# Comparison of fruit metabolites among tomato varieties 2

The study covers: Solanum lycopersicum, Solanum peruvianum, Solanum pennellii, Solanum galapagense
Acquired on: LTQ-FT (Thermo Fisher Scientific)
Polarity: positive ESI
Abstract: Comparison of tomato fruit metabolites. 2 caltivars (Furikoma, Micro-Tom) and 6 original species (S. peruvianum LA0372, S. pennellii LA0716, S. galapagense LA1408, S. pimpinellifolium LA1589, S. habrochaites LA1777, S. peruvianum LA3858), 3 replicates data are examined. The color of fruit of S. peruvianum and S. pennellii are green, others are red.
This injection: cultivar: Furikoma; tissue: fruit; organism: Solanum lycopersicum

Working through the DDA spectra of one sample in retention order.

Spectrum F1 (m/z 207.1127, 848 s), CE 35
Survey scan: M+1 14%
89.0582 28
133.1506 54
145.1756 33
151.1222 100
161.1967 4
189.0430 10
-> The ion is C11H15N2O2+. Another ion of the same compound would help confirm this. (p = 0.98)

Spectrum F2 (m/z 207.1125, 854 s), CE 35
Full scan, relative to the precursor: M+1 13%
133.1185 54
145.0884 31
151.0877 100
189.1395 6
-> The ion is C11H15N2O2+. Another ion of the same compound would help confirm this. (p = 0.91)

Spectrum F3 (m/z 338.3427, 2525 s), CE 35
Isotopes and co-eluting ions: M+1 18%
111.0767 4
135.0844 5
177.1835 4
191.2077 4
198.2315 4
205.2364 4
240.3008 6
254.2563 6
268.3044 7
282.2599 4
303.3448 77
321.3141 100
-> The ion is C22H44NO+. (p = 0.95)
